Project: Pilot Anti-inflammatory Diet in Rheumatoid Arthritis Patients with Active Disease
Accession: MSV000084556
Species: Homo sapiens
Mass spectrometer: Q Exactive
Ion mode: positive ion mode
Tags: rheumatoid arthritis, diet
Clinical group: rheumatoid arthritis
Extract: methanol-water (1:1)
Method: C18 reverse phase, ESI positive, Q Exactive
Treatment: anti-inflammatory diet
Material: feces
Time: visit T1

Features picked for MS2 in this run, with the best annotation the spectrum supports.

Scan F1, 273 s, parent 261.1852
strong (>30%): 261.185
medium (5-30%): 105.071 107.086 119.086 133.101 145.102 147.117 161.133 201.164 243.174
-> Ion formula C17H25O2+; adduct and structure open.
Assigned peaks: 261.185 = C17H25O2+ (precursor); 243.174 = C17H23O+ (H2O lost); 201.164 = C15H21+ (C2H4O2 lost); 161.133 = C12H17+; 147.117 = C11H15+; 145.102 = C11H13+; 133.101 = C10H13+; 119.086 = C9H11+; 107.086 = C8H11+; 105.071 = C8H9+

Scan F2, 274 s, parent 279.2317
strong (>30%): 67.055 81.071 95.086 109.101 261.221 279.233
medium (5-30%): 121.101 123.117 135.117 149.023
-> Ion formula C18H31O2+; adduct and structure open. Class: Fatty Acyls.
Assigned peaks: 279.233 = C18H31O2+ (precursor); 261.221 = C18H29O+ (H2O lost); 135.117 = C10H15+; 123.117 = C9H15+; 121.101 = C9H13+; 109.101 = C8H13+; 95.086 = C7H11+; 81.071 = C6H9+; 67.055 = C5H7+

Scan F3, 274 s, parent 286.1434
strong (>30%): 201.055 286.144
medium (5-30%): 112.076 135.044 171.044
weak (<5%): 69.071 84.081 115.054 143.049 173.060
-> Piperine, C17H19NO3, [M+H]+, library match (level 2). SMILES O=C(C=CC=Cc1ccc2c(c1)OCO2)N1CCCCC1.
Assigned peaks: 286.144 = C17H20NO3+ (precursor); 201.055 = C12H9O3+ from *C(=O)C=CC=Cc1ccc2c(c1)OCO2; 173.060 = C11H9O2+ from *C=CC=Cc1ccc2c(c1)OCO2; 171.044 = C11H7O2+; 143.049 = C10H7O+; 135.044 = C8H7O2+; 115.054 = C9H7+; 112.076 = C6H10NO+ from *C(=O)N1CCCCC1; 84.081 = C5H10N+ tetrahydropyridinium (piperidine type); 69.071 = C5H9+

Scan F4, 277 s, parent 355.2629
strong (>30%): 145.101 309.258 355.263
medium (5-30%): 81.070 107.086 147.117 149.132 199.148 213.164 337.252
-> Ion formula C24H35O2+; adduct and structure open. Class: Steroids and steroid derivatives.
Assigned peaks: 355.263 = C24H35O2+ (precursor); 337.252 = C24H33O+ (H2O lost); 309.258 = C23H33+ (CH2O2 lost); 213.164 = C16H21+; 199.148 = C15H19+; 149.132 = C11H17+; 147.117 = C11H15+; 145.101 = C11H13+; 107.086 = C8H11+; 81.070 = C6H9+

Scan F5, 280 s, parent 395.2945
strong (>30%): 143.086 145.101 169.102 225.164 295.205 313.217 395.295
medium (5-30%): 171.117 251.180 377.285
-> Ion formula C27H39O2+; adduct and structure open.
Assigned peaks: 395.295 = C27H39O2+ (precursor); 377.285 = C27H37O+ (H2O lost); 313.217 = C21H29O2+ (C6H10 lost); 295.205 = C21H27O+; 251.180 = C19H23+; 225.164 = C17H21+; 171.117 = C13H15+; 169.102 = C13H13+; 145.101 = C11H13+; 143.086 = C11H11+

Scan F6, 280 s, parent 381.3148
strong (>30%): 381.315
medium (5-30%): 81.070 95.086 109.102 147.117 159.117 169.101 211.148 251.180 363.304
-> Ion formula C27H41O+; adduct and structure open. Possibly formed in the source.
Assigned peaks: 381.315 = C27H41O+ (precursor); 363.304 = C27H39+ (H2O lost); 251.180 = C19H23+; 211.148 = C16H19+; 169.101 = C13H13+; 159.117 = C12H15+; 147.117 = C11H15+; 109.102 = C8H13+; 95.086 = C7H11+; 81.070 = C6H9+

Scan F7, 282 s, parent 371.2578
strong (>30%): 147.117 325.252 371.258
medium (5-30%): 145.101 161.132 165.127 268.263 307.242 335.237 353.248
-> Ion formula C24H35O3+; adduct and structure open.
Assigned peaks: 371.258 = C24H35O3+ (precursor); 353.248 = C24H33O2+ (H2O lost); 335.237 = C24H31O+ (2 H2O lost); 325.252 = C23H33O+ (CH2O2 lost); 307.242 = C23H31+ (CH2O2 + H2O lost); 165.127 = C11H17O+; 161.132 = C12H17+; 147.117 = C11H15+; 145.101 = C11H13+

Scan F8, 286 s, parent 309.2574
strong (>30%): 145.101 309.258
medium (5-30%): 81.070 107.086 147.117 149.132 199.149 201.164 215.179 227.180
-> Ion formula C23H33+; adduct and structure open. Possibly formed in the source.
Assigned peaks: 309.258 = C23H33+ (precursor); 227.180 = C17H23+ (C6H10 lost); 215.179 = C16H23+ (C7H10 lost); 201.164 = C15H21+; 199.149 = C15H19+; 149.132 = C11H17+; 147.117 = C11H15+; 145.101 = C11H13+; 107.086 = C8H11+; 81.070 = C6H9+

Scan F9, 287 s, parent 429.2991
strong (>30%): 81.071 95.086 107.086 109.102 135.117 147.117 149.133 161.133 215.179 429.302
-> Ion formula C27H41O4+; adduct and structure open.
Assigned peaks: 429.302 = C27H41O4+ (precursor); 215.179 = C16H23+; 161.133 = C12H17+; 149.133 = C11H17+; 147.117 = C11H15+; 135.117 = C10H15+; 109.102 = C8H13+; 107.086 = C8H11+; 95.086 = C7H11+; 81.071 = C6H9+

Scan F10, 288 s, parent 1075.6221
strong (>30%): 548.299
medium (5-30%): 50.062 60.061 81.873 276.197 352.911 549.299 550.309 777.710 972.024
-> Unassigned.

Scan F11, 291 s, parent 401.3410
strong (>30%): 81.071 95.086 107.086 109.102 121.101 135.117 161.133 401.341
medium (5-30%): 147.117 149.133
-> Ion formula C27H45O2+; adduct and structure open.
Assigned peaks: 401.341 = C27H45O2+ (precursor); 161.133 = C12H17+; 149.133 = C11H17+; 147.117 = C11H15+; 135.117 = C10H15+; 121.101 = C9H13+; 109.102 = C8H13+; 107.086 = C8H11+; 95.086 = C7H11+; 81.071 = C6H9+
Chance of each structure: 0.20 CC(CCCC(CO)CO)C1CCC2C3C(O)CC4CC(O)CCC4(C)C3CCC12C as [M+H-2H2O]+; 0.07 3beta-Hydroxy-5beta-cholestan-26-oic acid, CC(CCCC(C)C1CCC2C3CCC4CC(O)CCC4(C)C3CCC12C)C(=O)O as [M+H-H2O]+; 0.04 CC(CCCC(CO)CO)C1CCC2C3CC(O)C4CC(O)CCC4(C)C3CCC12C as [M+H-2H2O]+ (in silico); 0.69 something else

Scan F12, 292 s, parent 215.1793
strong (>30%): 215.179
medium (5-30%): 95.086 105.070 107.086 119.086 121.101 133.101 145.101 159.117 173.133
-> Ion formula C16H23+; adduct and structure open.
Assigned peaks: 215.179 = C16H23+ (precursor); 173.133 = C13H17+ (C3H6 lost); 159.117 = C12H15+ (C4H8 lost); 145.101 = C11H13+ (C5H10 lost); 133.101 = C10H13+ (C6H10 lost); 121.101 = C9H13+ (C7H10 lost); 119.086 = C9H11+ (C7H12 lost); 107.086 = C8H11+; 105.070 = C8H9+; 95.086 = C7H11+

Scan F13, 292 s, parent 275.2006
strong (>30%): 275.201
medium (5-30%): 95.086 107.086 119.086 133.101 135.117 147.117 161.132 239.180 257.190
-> Ion formula C18H27O2+; adduct and structure open.
Assigned peaks: 275.201 = C18H27O2+ (precursor); 257.190 = C18H25O+ (H2O lost); 239.180 = C18H23+ (2 H2O lost); 161.132 = C12H17+; 147.117 = C11H15+; 135.117 = C10H15+; 133.101 = C10H13+; 119.086 = C9H11+; 107.086 = C8H11+; 95.086 = C7H11+

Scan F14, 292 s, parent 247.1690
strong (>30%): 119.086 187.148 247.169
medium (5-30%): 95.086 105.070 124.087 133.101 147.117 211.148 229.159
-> Ion formula C16H23O2+; adduct and structure open.
Assigned peaks: 247.169 = C16H23O2+ (precursor); 229.159 = C16H21O+ (H2O lost); 211.148 = C16H19+ (2 H2O lost); 187.148 = C14H19+ (C2H4O2 lost); 147.117 = C11H15+; 133.101 = C10H13+; 119.086 = C9H11+; 105.070 = C8H9+; 95.086 = C7H11+

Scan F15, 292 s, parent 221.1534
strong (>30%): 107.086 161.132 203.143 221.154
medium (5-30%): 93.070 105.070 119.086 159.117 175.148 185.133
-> Ion formula C14H21O2+; adduct and structure open.
Assigned peaks: 221.154 = C14H21O2+ (precursor); 203.143 = C14H19O+ (H2O lost); 185.133 = C14H17+ (2 H2O lost); 175.148 = C13H19+ (CH2O2 lost); 161.132 = C12H17+ (C2H4O2 lost); 159.117 = C12H15+ (C2H6O2 lost); 119.086 = C9H11+; 107.086 = C8H11+; 105.070 = C8H9+; 93.070 = C7H9+

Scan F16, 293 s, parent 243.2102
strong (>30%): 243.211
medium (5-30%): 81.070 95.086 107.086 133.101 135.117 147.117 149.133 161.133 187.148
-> Ion formula C18H27+; adduct and structure open.
Assigned peaks: 243.211 = C18H27+ (precursor); 187.148 = C14H19+ (C4H8 lost); 161.133 = C12H17+ (C6H10 lost); 149.133 = C11H17+ (C7H10 lost); 147.117 = C11H15+ (C7H12 lost); 135.117 = C10H15+; 133.101 = C10H13+; 107.086 = C8H11+; 95.086 = C7H11+; 81.070 = C6H9+

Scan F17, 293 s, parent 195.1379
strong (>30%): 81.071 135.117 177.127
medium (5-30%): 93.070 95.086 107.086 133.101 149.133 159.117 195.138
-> Ion formula C12H19O2+; adduct and structure open.
Assigned peaks: 195.138 = C12H19O2+ (precursor); 177.127 = C12H17O+ (H2O lost); 159.117 = C12H15+ (2 H2O lost); 149.133 = C11H17+ (CH2O2 lost); 135.117 = C10H15+ (C2H4O2 lost); 133.101 = C10H13+ (C2H6O2 lost); 107.086 = C8H11+ (C4H8O2 lost); 95.086 = C7H11+; 93.070 = C7H9+; 81.071 = C6H9+

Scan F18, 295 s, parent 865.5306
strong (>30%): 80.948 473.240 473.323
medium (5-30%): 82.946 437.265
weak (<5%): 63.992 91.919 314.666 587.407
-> Unknown.

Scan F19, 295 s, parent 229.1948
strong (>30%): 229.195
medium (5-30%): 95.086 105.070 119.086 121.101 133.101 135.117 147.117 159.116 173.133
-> Ion formula C17H25+; adduct and structure open.
Assigned peaks: 229.195 = C17H25+ (precursor); 173.133 = C13H17+ (C4H8 lost); 159.116 = C12H15+ (C5H10 lost); 147.117 = C11H15+ (C6H10 lost); 135.117 = C10H15+ (C7H10 lost); 133.101 = C10H13+ (C7H12 lost); 121.101 = C9H13+; 119.086 = C9H11+; 105.070 = C8H9+; 95.086 = C7H11+

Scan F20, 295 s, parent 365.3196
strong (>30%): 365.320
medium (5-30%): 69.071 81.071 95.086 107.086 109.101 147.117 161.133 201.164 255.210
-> Ion formula C27H41+; adduct and structure open.
Assigned peaks: 365.320 = C27H41+ (precursor); 255.210 = C19H27+; 201.164 = C15H21+; 161.133 = C12H17+; 147.117 = C11H15+; 109.101 = C8H13+; 107.086 = C8H11+; 95.086 = C7H11+; 81.071 = C6H9+; 69.071 = C5H9+

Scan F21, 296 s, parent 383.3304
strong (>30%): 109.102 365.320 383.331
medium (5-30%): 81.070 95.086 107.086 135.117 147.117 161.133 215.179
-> Ion formula C27H43O+; adduct and structure open.
Assigned peaks: 383.331 = C27H43O+ (precursor); 365.320 = C27H41+ (H2O lost); 215.179 = C16H23+; 161.133 = C12H17+; 147.117 = C11H15+; 135.117 = C10H15+; 109.102 = C8H13+; 107.086 = C8H11+; 95.086 = C7H11+; 81.070 = C6H9+
Chance of each structure: 0.06 CC(C)=CCCC(C)C1CCC2C3C(O)CC4CC(O)CCC4(C)C3CC(O)C12C as [M+H-2H2O]+; 0.04 7-dehydrodesmosterol, CC(C)=CCCC(C)C1CCC2C3=CC=C4CC(O)CCC4(C)C3CCC21C as [M+H]+; 0.90 something else

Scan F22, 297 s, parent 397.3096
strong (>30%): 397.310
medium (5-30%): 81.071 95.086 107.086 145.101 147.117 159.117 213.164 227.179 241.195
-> Ion formula C27H41O2+; adduct and structure open.
Assigned peaks: 397.310 = C27H41O2+ (precursor); 241.195 = C18H25+; 227.179 = C17H23+; 213.164 = C16H21+; 159.117 = C12H15+; 147.117 = C11H15+; 145.101 = C11H13+; 107.086 = C8H11+; 95.086 = C7H11+; 81.071 = C6H9+

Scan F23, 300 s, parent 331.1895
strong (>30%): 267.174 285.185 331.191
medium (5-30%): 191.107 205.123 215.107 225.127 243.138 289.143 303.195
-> [M+H]+, C20H26O4, CC(C)c1cc2c(c(O)c1O)C13CCCC(C)(C)C1CC2OC3=O, carnosol [level 2] Regioisomers cannot be ruled out by MS2.
Assigned peaks: 331.191 = C20H27O4+ (precursor); 303.195 = C19H27O3+ (CO lost); 289.143 = C17H21O4+ (C3H6 lost); 285.185 = C19H25O2+ (CH2O2 lost); 267.174 = C19H23O+ (CH2O2 + H2O lost); 243.138 = C16H19O2+ (C4H8O2 lost); 225.127 = C16H17O+; 215.107 = C14H15O2+; 205.123 = C13H17O2+; 191.107 = C12H15O2+

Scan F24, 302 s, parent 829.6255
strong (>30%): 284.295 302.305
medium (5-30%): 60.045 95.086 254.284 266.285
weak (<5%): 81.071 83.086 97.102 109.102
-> No annotation.

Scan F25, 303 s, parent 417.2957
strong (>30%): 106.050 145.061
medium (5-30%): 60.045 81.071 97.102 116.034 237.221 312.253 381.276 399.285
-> Likely formula C21H40N2O6 ([M+H]+, ion C21H41N2O6+).
Assigned peaks: 399.285 = C21H39N2O5+ (H2O lost); 381.276 = C21H37N2O4+ (2 H2O lost); 312.253 = C18H34NO3+; 237.221 = C16H29O+; 145.061 = C5H9N2O3+; 116.034 = C4H6NO3+; 106.050 = C3H8NO3+; 97.102 = C7H13+; 81.071 = C6H9+; 60.045 = C2H6NO+
Chance of each structure for C21H40N2O6 [M+H]+: 0.15 CCCCCCCCCCCCCC(O)CC(=O)NCC(=O)NC(CO)C(=O)O (in silico); 0.06 CC(C)CCCCCCCCCCC(O)CC(=O)NCC(=O)NC(CO)C(=O)O (in silico); 0.79 something else

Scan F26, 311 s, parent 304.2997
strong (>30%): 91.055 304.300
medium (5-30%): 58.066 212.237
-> Benzododecinium, CCCCCCCCCCCC[N+](C)(C)Cc1ccccc1 or a close isomer (C21H38N, [M]+).
Assigned peaks: 304.300 = C21H38N+ (precursor); 212.237 = C14H30N+ (C7H8 lost); 91.055 = C7H7+; 58.066 = C3H8N+
Chance of each structure for C21H38N [M]+: 0.97 Benzododecinium, CCCCCCCCCCCC[N+](C)(C)Cc1ccccc1; 0.03 something else

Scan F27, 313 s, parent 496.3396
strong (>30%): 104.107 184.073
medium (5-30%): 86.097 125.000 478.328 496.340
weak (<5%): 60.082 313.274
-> Lipid: LPC 16:0 (C24H50NO7P, [M+H]+). Branching and the place of the chain on the backbone are not determined.
Assigned peaks: 496.340 = C24H51NO7P+ (precursor); 478.328 = C24H49NO6P+ (H2O lost); 184.073 = C5H15NO4P+; 125.000 = C2H6O4P+; 104.107 = C5H14NO+; 86.097 = C5H12N+; 60.082 = C3H10N+

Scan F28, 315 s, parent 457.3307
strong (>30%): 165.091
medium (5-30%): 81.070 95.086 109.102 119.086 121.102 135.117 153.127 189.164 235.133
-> Best ion formula, uncertain: C29H45O4+.
Assigned peaks: 235.133 = C14H19O3+; 189.164 = C14H21+; 165.091 = C10H13O2+; 153.127 = C10H17O+; 135.117 = C10H15+; 121.102 = C9H13+; 119.086 = C9H11+; 109.102 = C8H13+; 95.086 = C7H11+; 81.070 = C6H9+

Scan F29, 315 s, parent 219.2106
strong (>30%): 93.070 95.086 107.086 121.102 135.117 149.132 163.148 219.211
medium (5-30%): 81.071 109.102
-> Ion formula C16H27+; adduct and structure open.
Assigned peaks: 219.211 = C16H27+ (precursor); 163.148 = C12H19+ (C4H8 lost); 149.132 = C11H17+ (C5H10 lost); 135.117 = C10H15+ (C6H12 lost); 121.102 = C9H13+ (C7H14 lost); 109.102 = C8H13+; 107.086 = C8H11+; 95.086 = C7H11+; 93.070 = C7H9+; 81.071 = C6H9+

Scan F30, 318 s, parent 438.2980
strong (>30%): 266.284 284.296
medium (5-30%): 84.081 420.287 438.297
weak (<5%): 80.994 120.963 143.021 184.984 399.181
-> [M+H]+ of C21H44NO6P. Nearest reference: LPE O-16:1; the fit is partial. Double-bond position and branching are not determined.
Assigned peaks: 438.297 = C21H45NO6P+ (precursor); 420.287 = C21H43NO5P+ (H2O lost); 284.296 = C18H38NO+; 266.284 = C18H36N+; 84.081 = C5H10N+
